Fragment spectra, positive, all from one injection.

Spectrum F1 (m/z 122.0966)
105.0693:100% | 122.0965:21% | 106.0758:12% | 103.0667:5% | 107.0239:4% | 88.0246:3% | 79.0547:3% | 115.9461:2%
Composition C8H12N+; not identified further. Class: Benzene and substituted derivatives. It comes off at 69 s.
Fragment ions: 105.0693 C8H9+ loss of NH3; 122.0965 precursor

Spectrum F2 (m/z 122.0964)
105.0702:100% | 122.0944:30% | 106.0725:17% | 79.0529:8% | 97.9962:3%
Composition C8H12N+; not identified further. Class: Benzene and substituted derivatives. It comes off at 100 s.
Fragment ions: 79.0529 C6H7+ loss of C2H5N; 105.0702 C8H9+ loss of NH3; 122.0944 precursor

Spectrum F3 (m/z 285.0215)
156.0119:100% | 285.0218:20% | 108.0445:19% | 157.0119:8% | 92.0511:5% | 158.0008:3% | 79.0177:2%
C10H9ClN4O2S, seen as [M+H]+; assigned to Sulfachloropyridazine, Nc1ccc(S(=O)(=O)Nc2ccc(Cl)nn2)cc1. Class: Benzene and substituted derivatives. It comes off at 149 s.
Fragment ions: 108.0445 C6H6NO+; 156.0119 C6H6NO2S+ from *S(=O)(=O)c1ccc(N)cc1; 285.0218 precursor
Chance of each structure for C10H9ClN4O2S [M+H]+: Sulfachloropyridazine, Nc1ccc(S(=O)(=O)Nc2ccc(Cl)nn2)cc1 90%; Sulfaclozine, Nc1ccc(S(=O)(=O)Nc2cncc(Cl)n2)cc1 4%; other 6%

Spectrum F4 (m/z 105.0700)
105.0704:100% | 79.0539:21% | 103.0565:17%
Composition C8H9+; not identified further. It comes off at 525 s.
Fragment ions: 79.0539 C6H7+ loss of C2H2; 105.0704 precursor
Chance of each structure for C8H10O [M+H-H2O]+: 1-Phenylethanol, CC(O)c1ccccc1 29%; 1-ethenylcyclohexa-2,4-dien-1-ol, C=CC1(O)C=CC=CC1 4%; other 67%

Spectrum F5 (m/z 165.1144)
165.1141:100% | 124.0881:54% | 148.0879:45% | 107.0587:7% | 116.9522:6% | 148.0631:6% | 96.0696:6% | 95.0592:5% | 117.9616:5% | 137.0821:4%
Composition C8H13N4+; not identified further. It comes off at 600 s.
Fragment ions: 95.0592 C5H7N2+ loss of C3H6N2; 107.0587 C6H7N2+ loss of C2H6N2; 124.0881 C6H10N3+ loss of C2H3N; 137.0821 C6H9N4+ loss of C2H4; 148.0879 C8H10N3+ loss of NH3; 165.1141 precursor

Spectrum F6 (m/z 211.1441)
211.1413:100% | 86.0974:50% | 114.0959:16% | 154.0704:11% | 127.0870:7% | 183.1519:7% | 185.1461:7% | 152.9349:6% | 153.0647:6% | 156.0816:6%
Ion C11H19N2O2+, likely [M+H]+ of C11H18N2O2; structure open. It comes off at 716 s.
Fragment ions: 86.0974 C5H12N+; 127.0870 C6H11N2O+ loss of C5H8O; 153.0647 C7H9N2O2+ loss of C4H10; 211.1413 precursor
Chance of each structure for C11H18N2O2 [M+H]+: Cyclo(proline-leucine), CC(C)CC1NC(=O)C2CCCN2C1=O 26%; CCCCC1NC(=O)C2CCCN2C1=O 6%; other 68%

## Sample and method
Instrument: maXis 4G
Run type: blank
Study: AMG Bloom Attack
Tags: bacteria, cultures, bloom
MassIVE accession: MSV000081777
